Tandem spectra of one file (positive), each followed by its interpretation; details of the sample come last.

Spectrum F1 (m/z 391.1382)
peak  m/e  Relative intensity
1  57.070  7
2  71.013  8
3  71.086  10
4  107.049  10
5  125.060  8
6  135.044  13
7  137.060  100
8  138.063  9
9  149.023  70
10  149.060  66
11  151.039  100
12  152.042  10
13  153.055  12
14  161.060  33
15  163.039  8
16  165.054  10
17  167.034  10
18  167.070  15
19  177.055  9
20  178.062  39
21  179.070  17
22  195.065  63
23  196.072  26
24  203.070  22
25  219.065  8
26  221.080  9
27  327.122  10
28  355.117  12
The ion is C20H23O8+. RT 2.9 min.
Peak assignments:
- m/z 355.117 C20H19O6+
- m/z 327.122 C19H19O5+
- m/z 221.080 C12H13O4+
- m/z 219.065 C12H11O4+
- m/z 203.070 C12H11O3+
- m/z 196.072 C10H12O4+•
- m/z 195.065 C10H11O4+
- m/z 179.070 C10H11O3+
- m/z 178.062 C10H10O3+•
- m/z 177.055 C10H9O3+
- m/z 167.070 C9H11O3+
- m/z 167.034 C8H7O4+
- m/z 165.054 C9H9O3+
- m/z 163.039 C9H7O3+
- m/z 161.060 C10H9O2+
- m/z 153.055 C8H9O3+
- m/z 151.039 C8H7O3+
- m/z 149.060 C9H9O2+
- m/z 149.023 C8H5O3+
- m/z 137.060 C8H9O2+
- m/z 135.044 C8H7O2+
- m/z 125.060 C7H9O2+
- m/z 107.049 C7H7O+
- m/z 71.086 C5H11+
- m/z 71.013 C3H3O2+
- m/z 57.070 C4H9+

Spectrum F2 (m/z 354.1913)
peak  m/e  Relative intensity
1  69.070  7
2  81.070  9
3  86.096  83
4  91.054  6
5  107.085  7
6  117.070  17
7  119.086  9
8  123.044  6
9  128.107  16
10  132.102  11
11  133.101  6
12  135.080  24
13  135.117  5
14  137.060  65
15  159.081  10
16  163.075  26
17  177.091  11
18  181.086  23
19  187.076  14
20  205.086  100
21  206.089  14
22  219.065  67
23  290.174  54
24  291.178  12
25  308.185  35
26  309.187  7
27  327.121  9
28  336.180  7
Ion C18H28NO6+, likely [M+H]+ of C18H27NO6; structure open. RT 3.0 min.
Peak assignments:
- m/z 336.180 C18H26NO5+
- m/z 308.185 C17H26NO4+
- m/z 290.174 C17H24NO3+
- m/z 205.086 C12H13O3+
- m/z 187.076 C12H11O2+
- m/z 181.086 C10H13O3+
- m/z 177.091 C11H13O2+
- m/z 163.075 C10H11O2+
- m/z 159.081 C11H11O+
- m/z 137.060 C8H9O2+
- m/z 135.117 C10H15+
- m/z 135.080 C9H11O+
- m/z 133.101 C10H13+
- m/z 132.102 C6H14NO2+
- m/z 128.107 C7H14NO+
- m/z 123.044 C7H7O2+
- m/z 119.086 C9H11+
- m/z 117.070 C9H9+
- m/z 107.085 C8H11+
- m/z 91.054 C7H7+
- m/z 86.096 C5H12N+
- m/z 81.070 C6H9+
- m/z 69.070 C5H9+
Chance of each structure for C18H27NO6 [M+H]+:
- CCC(C)C(NC(=O)CC1CCC(=O)C1CC=CCC(=O)O)C(=O)O 48%
- something else 52%

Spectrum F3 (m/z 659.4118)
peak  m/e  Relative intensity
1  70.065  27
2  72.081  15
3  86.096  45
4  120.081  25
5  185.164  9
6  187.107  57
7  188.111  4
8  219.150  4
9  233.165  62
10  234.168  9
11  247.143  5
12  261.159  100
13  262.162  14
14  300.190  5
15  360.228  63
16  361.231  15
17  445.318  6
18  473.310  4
Ion C34H55N6O7+, likely [M+H]+ of C34H54N6O7; structure open. RT 3.0 min.
Peak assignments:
- m/z 360.228 C20H30N3O3+
- m/z 300.190 C14H26N3O4+
- m/z 261.159 C15H21N2O2+
- m/z 247.143 C14H19N2O2+
- m/z 233.165 C14H21N2O+
- m/z 219.150 C13H19N2O+
- m/z 187.107 C8H15N2O3+
- m/z 185.164 C10H21N2O+
- m/z 120.081 C8H10N+
- m/z 86.096 C5H12N+
- m/z 72.081 C4H10N+
- m/z 70.065 C4H8N+

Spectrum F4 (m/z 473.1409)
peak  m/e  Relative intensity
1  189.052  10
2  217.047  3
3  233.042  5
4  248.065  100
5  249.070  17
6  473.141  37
The ion is C22H26NaO10+. RT 3.0 min.
Peak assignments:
- m/z 473.141 precursor
- m/z 248.065 C11H13NaO5+•
- m/z 233.042 C10H10NaO5+
- m/z 189.052 C9H10NaO3+

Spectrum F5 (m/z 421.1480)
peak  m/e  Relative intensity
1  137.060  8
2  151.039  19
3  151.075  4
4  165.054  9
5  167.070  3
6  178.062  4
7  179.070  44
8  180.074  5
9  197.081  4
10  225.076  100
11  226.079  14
The ion is C21H25O9+. RT 3.0 min.
Peak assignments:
- m/z 225.076 C11H13O5+
- m/z 197.081 C10H13O4+
- m/z 179.070 C10H11O3+
- m/z 165.054 C9H9O3+
- m/z 151.039 C8H7O3+
- m/z 137.060 C8H9O2+

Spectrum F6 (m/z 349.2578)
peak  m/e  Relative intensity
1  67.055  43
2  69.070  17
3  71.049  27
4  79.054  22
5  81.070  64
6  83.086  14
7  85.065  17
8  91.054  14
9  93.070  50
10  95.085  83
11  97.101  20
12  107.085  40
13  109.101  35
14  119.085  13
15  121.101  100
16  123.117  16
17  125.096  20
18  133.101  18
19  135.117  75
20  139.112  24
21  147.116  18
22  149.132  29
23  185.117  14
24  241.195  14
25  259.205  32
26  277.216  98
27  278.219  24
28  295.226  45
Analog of FA 18:1;O2; mass difference +34.0055, +H2O2. Likely C18H36O6, observed as [M+H]+. The link is tentative. RT 3.0 min.
Peak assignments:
- m/z 295.226 C18H31O3+
- m/z 149.132 C11H17+
- m/z 147.116 C11H15+
- m/z 139.112 C9H15O+
- m/z 135.117 C10H15+
- m/z 125.096 C8H13O+
- m/z 123.117 C9H15+
- m/z 121.101 C9H13+
- m/z 119.085 C9H11+
- m/z 109.101 C8H13+
- m/z 107.085 C8H11+
- m/z 97.101 C7H13+
- m/z 95.085 C7H11+
- m/z 93.070 C7H9+
- m/z 91.054 C7H7+
- m/z 85.065 C5H9O+
- m/z 83.086 C6H11+
- m/z 81.070 C6H9+
- m/z 79.054 C6H7+
- m/z 71.049 C4H7O+
- m/z 69.070 C5H9+
- m/z 67.055 C5H7+

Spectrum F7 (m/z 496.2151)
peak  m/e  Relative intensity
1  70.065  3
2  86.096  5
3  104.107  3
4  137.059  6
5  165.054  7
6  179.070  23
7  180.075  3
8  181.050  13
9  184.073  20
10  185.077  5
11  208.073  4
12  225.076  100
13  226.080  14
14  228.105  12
No confident match or formula. RT 3.0 min.

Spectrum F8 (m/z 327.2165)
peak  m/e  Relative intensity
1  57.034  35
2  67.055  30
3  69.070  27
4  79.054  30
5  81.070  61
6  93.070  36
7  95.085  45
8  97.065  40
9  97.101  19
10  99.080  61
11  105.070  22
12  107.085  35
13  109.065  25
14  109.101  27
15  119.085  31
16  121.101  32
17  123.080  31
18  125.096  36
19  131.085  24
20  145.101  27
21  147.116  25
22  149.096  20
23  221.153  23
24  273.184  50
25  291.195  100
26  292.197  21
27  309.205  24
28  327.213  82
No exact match. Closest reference: FA 18:2;O3 ([M+H-H2O]+ 311.2217), shifted by +15.9949 (+O). Ion formula C18H31O5+. Treat the relationship as a lead only. RT 3.0 min.
Peak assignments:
- m/z 327.213 precursor
- m/z 309.205 C18H29O4+
- m/z 291.195 C18H27O3+
- m/z 273.184 C18H25O2+
- m/z 149.096 C10H13O+
- m/z 147.116 C11H15+
- m/z 145.101 C11H13+
- m/z 131.085 C10H11+
- m/z 125.096 C8H13O+
- m/z 123.080 C8H11O+
- m/z 121.101 C9H13+
- m/z 119.085 C9H11+
- m/z 109.101 C8H13+
- m/z 109.065 C7H9O+
- m/z 107.085 C8H11+
- m/z 105.070 C8H9+
- m/z 99.080 C6H11O+
- m/z 97.101 C7H13+
- m/z 97.065 C6H9O+
- m/z 95.085 C7H11+
- m/z 93.070 C7H9+
- m/z 81.070 C6H9+
- m/z 79.054 C6H7+
- m/z 69.070 C5H9+
- m/z 67.055 C5H7+

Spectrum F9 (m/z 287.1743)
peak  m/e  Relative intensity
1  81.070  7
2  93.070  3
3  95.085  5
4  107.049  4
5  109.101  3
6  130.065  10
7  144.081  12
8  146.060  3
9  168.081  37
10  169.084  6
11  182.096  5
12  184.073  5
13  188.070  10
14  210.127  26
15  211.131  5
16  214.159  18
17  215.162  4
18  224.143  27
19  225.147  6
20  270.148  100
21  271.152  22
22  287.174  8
The ion is C17H23N2O2+. RT 3.1 min.
Peak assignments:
- m/z 287.174 precursor
- m/z 270.148 C17H20NO2+
- m/z 224.143 C16H18N+
- m/z 214.159 C15H20N+
- m/z 210.127 C15H16N+
- m/z 188.070 C11H10NO2+
- m/z 182.096 C13H12N+
- m/z 168.081 C12H10N+
- m/z 144.081 C10H10N+
- m/z 130.065 C9H8N+
- m/z 95.085 C7H11+
- m/z 81.070 C6H9+
Chance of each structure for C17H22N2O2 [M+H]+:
- CCCCCC1NC(C(=O)O)Cc2c1[nH]c1ccccc21 10%
- something else 90%

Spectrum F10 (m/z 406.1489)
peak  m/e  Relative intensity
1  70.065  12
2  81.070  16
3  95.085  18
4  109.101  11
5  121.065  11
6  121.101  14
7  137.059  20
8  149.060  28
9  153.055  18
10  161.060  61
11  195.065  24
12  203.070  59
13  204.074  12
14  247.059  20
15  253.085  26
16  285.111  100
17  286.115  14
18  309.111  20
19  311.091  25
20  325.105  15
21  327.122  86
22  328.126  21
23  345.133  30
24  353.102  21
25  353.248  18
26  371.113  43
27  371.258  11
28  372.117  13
Ion C20H24NO8+, likely [M+NH4]+ of C20H20O8; structure open. RT 3.2 min.
Peak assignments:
- m/z 371.113 C20H19O7+
- m/z 353.102 C20H17O6+
- m/z 345.133 C19H21O6+
- m/z 327.122 C19H19O5+
- m/z 325.105 C19H17O5+
- m/z 311.091 C18H15O5+
- m/z 309.111 C19H17O4+
- m/z 285.111 C17H17O4+
- m/z 253.085 C16H13O3+
- m/z 247.059 C13H11O5+
- m/z 203.070 C12H11O3+
- m/z 195.065 C10H11O4+
- m/z 161.060 C10H9O2+
- m/z 153.055 C8H9O3+
- m/z 149.060 C9H9O2+
- m/z 137.059 C8H9O2+
- m/z 121.101 C9H13+
- m/z 121.065 C8H9O+
- m/z 109.101 C8H13+
- m/z 95.085 C7H11+
- m/z 81.070 C6H9+
Chance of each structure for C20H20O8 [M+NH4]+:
- COc1cc(C2Oc3c(OC)cc(CCC(=O)O)cc3C2C(=O)O)ccc1O (in silico) 9%
- COc1cc(C2C(C(=O)O)C(c3ccc(O)c(OC)c3)C2C(=O)O)ccc1O 6%
- something else 85%

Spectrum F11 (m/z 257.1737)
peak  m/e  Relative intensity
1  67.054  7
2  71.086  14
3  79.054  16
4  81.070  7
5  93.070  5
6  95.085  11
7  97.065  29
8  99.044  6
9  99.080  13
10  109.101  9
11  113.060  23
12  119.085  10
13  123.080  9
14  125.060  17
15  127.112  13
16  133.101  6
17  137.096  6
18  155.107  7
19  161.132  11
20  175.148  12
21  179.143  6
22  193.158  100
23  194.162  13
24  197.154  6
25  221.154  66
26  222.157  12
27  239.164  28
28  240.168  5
The ion is C14H25O4+. RT 3.2 min.
Peak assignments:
- m/z 239.164 C14H23O3+
- m/z 221.154 C14H21O2+
- m/z 197.154 C12H21O2+
- m/z 193.158 C13H21O+
- m/z 179.143 C12H19O+
- m/z 175.148 C13H19+
- m/z 161.132 C12H17+
- m/z 155.107 C9H15O2+
- m/z 137.096 C9H13O+
- m/z 133.101 C10H13+
- m/z 127.112 C8H15O+
- m/z 125.060 C7H9O2+
- m/z 123.080 C8H11O+
- m/z 119.085 C9H11+
- m/z 113.060 C6H9O2+
- m/z 109.101 C8H13+
- m/z 99.080 C6H11O+
- m/z 99.044 C5H7O2+
- m/z 97.065 C6H9O+
- m/z 95.085 C7H11+
- m/z 93.070 C7H9+
- m/z 81.070 C6H9+
- m/z 79.054 C6H7+
- m/z 71.086 C5H11+
- m/z 67.054 C5H7+

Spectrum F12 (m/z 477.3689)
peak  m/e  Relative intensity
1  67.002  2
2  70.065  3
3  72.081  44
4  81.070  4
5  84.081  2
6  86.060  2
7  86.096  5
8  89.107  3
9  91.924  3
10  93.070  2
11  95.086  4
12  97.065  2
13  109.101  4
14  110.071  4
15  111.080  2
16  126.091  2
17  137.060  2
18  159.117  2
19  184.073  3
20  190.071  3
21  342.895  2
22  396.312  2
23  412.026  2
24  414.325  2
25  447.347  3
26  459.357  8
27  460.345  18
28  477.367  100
Tentative composition C28H49N2O4+. RT 3.2 min.
Peak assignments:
- m/z 477.367 precursor
- m/z 460.345 C28H46NO4+
- m/z 459.357 C28H47N2O3+
- m/z 396.312 C23H42NO4+
- m/z 159.117 C12H15+
- m/z 137.060 C8H9O2+
- m/z 126.091 C7H12NO+
- m/z 111.080 C7H11O+
- m/z 109.101 C8H13+
- m/z 97.065 C6H9O+
- m/z 95.086 C7H11+
- m/z 93.070 C7H9+
- m/z 89.107 C4H13N2+
- m/z 86.096 C5H12N+
- m/z 86.060 C4H8NO+
- m/z 84.081 C5H10N+
- m/z 81.070 C6H9+
- m/z 72.081 C4H10N+
- m/z 70.065 C4H8N+
- m/z 67.002 H3O4+

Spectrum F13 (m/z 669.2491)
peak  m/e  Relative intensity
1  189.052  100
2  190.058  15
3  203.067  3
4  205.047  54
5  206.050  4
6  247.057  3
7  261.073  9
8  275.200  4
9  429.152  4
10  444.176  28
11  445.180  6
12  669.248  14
Unassigned. RT 3.2 min.

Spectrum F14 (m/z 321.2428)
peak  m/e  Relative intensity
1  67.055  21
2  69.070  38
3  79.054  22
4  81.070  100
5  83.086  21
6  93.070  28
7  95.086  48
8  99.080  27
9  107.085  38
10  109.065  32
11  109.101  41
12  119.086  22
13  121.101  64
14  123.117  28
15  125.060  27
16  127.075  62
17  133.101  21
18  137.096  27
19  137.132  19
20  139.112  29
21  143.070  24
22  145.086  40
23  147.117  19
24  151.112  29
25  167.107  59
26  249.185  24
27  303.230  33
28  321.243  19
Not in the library, but it fragments like FA 18:4 offset by +44.0262 = +C2H4O. Formula C20H32O3, [M+H]+. The formula is firmer than the structure. RT 3.3 min.
Peak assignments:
- m/z 321.243 precursor
- m/z 303.230 C20H31O2+
- m/z 167.107 C10H15O2+
- m/z 151.112 C10H15O+
- m/z 147.117 C11H15+
- m/z 139.112 C9H15O+
- m/z 137.096 C9H13O+
- m/z 133.101 C10H13+
- m/z 127.075 C7H11O2+
- m/z 125.060 C7H9O2+
- m/z 123.117 C9H15+
- m/z 121.101 C9H13+
- m/z 119.086 C9H11+
- m/z 109.101 C8H13+
- m/z 109.065 C7H9O+
- m/z 107.085 C8H11+
- m/z 99.080 C6H11O+
- m/z 95.086 C7H11+
- m/z 93.070 C7H9+
- m/z 83.086 C6H11+
- m/z 81.070 C6H9+
- m/z 79.054 C6H7+
- m/z 69.070 C5H9+
- m/z 67.055 C5H7+

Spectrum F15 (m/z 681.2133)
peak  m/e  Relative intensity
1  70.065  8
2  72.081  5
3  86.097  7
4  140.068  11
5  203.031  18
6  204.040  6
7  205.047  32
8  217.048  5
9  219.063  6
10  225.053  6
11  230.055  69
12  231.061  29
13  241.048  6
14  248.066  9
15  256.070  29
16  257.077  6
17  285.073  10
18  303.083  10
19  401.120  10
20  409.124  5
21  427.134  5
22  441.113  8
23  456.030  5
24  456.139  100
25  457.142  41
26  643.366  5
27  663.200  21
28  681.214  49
Ion C33H38NaO14+, likely [M+Na]+ of C33H38O14; structure open. RT 3.3 min.
Peak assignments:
- m/z 681.214 precursor
- m/z 663.200 C33H36NaO13+
- m/z 441.113 C21H22NaO9+
- m/z 427.134 C21H24NaO8+
- m/z 409.124 C21H22NaO7+
- m/z 303.083 C14H16NaO6+
- m/z 285.073 C14H14NaO5+
- m/z 257.077 C13H14NaO4+
- m/z 256.070 C13H13NaO4+•
- m/z 231.061 C11H12NaO4+
- m/z 230.055 C11H11NaO4+•
- m/z 219.063 C10H12NaO4+
- m/z 217.048 C10H10NaO4+
- m/z 205.047 C9H10NaO4+
- m/z 203.031 C9H8NaO4+

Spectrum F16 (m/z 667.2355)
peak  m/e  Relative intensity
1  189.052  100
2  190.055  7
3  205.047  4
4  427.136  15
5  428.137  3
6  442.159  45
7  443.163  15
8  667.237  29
Ion C33H40NaO13+, likely [M+Na]+ of C33H40O13; structure open. RT 3.3 min.
Peak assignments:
- m/z 667.237 precursor
- m/z 205.047 C9H10NaO4+
- m/z 189.052 C9H10NaO3+
Chance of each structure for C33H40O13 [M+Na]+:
- COc1cc(C2OCC3C(c4cc(OC)c(OC(CO)C(O)c5ccc(OC)c(O)c5OC)c(OC)c4)OCC23)cc(OC)c1O 6%
- COc1cc(C(O)C(CO)Oc2c(OC)cc(C3OCC4C(c5cc(OC)c(O)c(OC)c5)OCC34)cc2OC)cc(OC)c1O 5%
- COc1cc(CC2COC(c3cc(OC)c(OC(CO)C(=O)c4cc(OC)c(O)c(OC)c4)c(OC)c3)C2CO)cc(OC)c1O (in silico) 3%
- something else 86%

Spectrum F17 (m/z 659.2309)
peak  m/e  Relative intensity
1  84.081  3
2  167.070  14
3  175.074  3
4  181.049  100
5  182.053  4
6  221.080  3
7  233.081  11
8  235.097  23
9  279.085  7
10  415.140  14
Ion C33H39O14+, likely [M+H]+ of C33H38O14; structure open. RT 3.4 min.
Peak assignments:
- m/z 415.140 C22H23O8+
- m/z 279.085 C14H15O6+
- m/z 235.097 C13H15O4+
- m/z 233.081 C13H13O4+
- m/z 181.049 C9H9O4+
- m/z 167.070 C9H11O3+

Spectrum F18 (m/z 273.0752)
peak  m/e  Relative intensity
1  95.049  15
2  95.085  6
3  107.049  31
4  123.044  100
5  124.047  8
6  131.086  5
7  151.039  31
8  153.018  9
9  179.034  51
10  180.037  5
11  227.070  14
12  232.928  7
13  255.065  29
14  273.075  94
The ion is C15H13O5+. RT 3.4 min.
Peak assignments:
- m/z 273.075 precursor
- m/z 255.065 C15H11O4+
- m/z 227.070 C14H11O3+
- m/z 179.034 C9H7O4+
- m/z 153.018 C7H5O4+
- m/z 151.039 C8H7O3+
- m/z 123.044 C7H7O2+
- m/z 107.049 C7H7O+
- m/z 95.049 C6H7O+

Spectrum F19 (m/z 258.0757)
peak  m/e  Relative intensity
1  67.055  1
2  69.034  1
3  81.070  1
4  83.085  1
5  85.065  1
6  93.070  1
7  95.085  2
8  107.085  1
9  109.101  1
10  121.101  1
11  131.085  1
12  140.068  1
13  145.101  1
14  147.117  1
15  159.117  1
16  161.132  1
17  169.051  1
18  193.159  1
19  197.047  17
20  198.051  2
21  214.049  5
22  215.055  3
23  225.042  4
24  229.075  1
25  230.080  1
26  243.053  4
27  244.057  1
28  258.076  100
Ion C14H12NO4+, likely [M+H]+ of C14H11NO4; structure open. RT 3.5 min.
Peak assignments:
- m/z 258.076 precursor
- m/z 243.053 C13H9NO4+•
- m/z 230.080 C13H12NO3+
- m/z 225.042 C13H7NO3+•
- m/z 214.049 C12H8NO3+
- m/z 197.047 C12H7NO2+•
Chance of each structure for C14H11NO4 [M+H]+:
- COc1ccc2c(c1OC)C(=O)c1c[nH]cc1C2=O (in silico) 14%
- COc1ccc2c(c1OC)C(=CC#N)C=C(O)C2=O 12%
- something else 74%

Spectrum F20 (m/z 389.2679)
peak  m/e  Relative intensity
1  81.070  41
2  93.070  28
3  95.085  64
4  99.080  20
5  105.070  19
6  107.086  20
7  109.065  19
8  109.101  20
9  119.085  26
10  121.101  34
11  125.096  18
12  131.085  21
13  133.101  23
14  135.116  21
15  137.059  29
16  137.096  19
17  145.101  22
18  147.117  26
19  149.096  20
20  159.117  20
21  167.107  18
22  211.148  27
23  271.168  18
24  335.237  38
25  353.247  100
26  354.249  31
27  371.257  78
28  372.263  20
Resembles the [M+H]+ spectrum of Alfaxalone (CC(=O)C1CCC2C3CCC4CC(O)CCC4(C)C3C(=O)CC12C, m/z 333.2424); the precursor differs by +C3H4O. Formula C24H36O4, [M+H]+. Treat the relationship as a lead only. RT 3.5 min.
Peak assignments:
- m/z 371.257 C24H35O3+
- m/z 353.247 C24H33O2+
- m/z 335.237 C24H31O+
- m/z 271.168 C18H23O2+
- m/z 211.148 C16H19+
- m/z 159.117 C12H15+
- m/z 149.096 C10H13O+
- m/z 147.117 C11H15+
- m/z 145.101 C11H13+
- m/z 137.096 C9H13O+
- m/z 135.116 C10H15+
- m/z 133.101 C10H13+
- m/z 131.085 C10H11+
- m/z 125.096 C8H13O+
- m/z 121.101 C9H13+
- m/z 119.085 C9H11+
- m/z 109.101 C8H13+
- m/z 107.086 C8H11+
- m/z 105.070 C8H9+
- m/z 95.085 C7H11+
- m/z 93.070 C7H9+
- m/z 81.070 C6H9+

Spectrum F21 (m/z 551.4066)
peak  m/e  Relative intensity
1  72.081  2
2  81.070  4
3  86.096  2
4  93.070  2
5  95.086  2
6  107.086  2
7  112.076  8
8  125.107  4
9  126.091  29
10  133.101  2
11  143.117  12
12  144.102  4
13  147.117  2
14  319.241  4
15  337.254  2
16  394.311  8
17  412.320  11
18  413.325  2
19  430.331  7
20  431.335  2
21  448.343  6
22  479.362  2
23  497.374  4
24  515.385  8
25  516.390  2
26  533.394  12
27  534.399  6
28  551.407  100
Ion C31H55N2O6+, likely [M+H]+ of C31H54N2O6; structure open. RT 3.5 min.
Peak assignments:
- m/z 551.407 precursor
- m/z 534.399 C31H54N2O5+•
- m/z 533.394 C31H53N2O5+
- m/z 515.385 C31H51N2O4+
- m/z 497.374 C31H49N2O3+
- m/z 479.362 C31H47N2O2+
- m/z 448.343 C27H46NO4+
- m/z 430.331 C27H44NO3+
- m/z 147.117 C11H15+
- m/z 144.102 C7H14NO2+
- m/z 143.117 C7H15N2O+
- m/z 133.101 C10H13+
- m/z 126.091 C7H12NO+
- m/z 125.107 C7H13N2+
- m/z 112.076 C6H10NO+
- m/z 107.086 C8H11+
- m/z 95.086 C7H11+
- m/z 93.070 C7H9+
- m/z 86.096 C5H12N+
- m/z 81.070 C6H9+
- m/z 72.081 C4H10N+
Chance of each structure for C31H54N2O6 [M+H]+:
- CC(CCC(=O)NCCCNCCCC(=O)O)C1CCC2C3C(O)CC4CC(O)CCC4(C)C3CC(O)C12C (in silico) 15%
- something else 85%

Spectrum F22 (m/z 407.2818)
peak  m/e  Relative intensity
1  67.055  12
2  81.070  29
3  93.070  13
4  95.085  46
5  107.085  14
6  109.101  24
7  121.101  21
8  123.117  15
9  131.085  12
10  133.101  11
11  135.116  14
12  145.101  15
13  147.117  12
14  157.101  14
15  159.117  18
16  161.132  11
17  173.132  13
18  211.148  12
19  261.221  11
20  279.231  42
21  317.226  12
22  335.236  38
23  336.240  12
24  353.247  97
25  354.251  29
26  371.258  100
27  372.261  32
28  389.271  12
Ion C24H39O5+, likely [M+H]+ of C24H38O5; structure open. Class: Steroids and steroid derivatives. RT 3.6 min.
Peak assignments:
- m/z 389.271 C24H37O4+
- m/z 371.258 C24H35O3+
- m/z 353.247 C24H33O2+
- m/z 335.236 C24H31O+
- m/z 317.226 C24H29+
- m/z 279.231 C18H31O2+
- m/z 261.221 C18H29O+
- m/z 211.148 C16H19+
- m/z 173.132 C13H17+
- m/z 161.132 C12H17+
- m/z 159.117 C12H15+
- m/z 157.101 C12H13+
- m/z 147.117 C11H15+
- m/z 145.101 C11H13+
- m/z 135.116 C10H15+
- m/z 133.101 C10H13+
- m/z 131.085 C10H11+
- m/z 123.117 C9H15+
- m/z 121.101 C9H13+
- m/z 109.101 C8H13+
- m/z 107.085 C8H11+
- m/z 95.085 C7H11+
- m/z 93.070 C7H9+
- m/z 81.070 C6H9+
- m/z 67.055 C5H7+

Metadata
Organism: Mus musculus
Mass spectrometer: Q Exactive
Preparation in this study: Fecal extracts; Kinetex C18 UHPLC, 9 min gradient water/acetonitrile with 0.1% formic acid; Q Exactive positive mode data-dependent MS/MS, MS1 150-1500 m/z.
Material: feces
Method: C18 UHPLC, Q Exactive, positive mode
Strain: C57BL/6N
Data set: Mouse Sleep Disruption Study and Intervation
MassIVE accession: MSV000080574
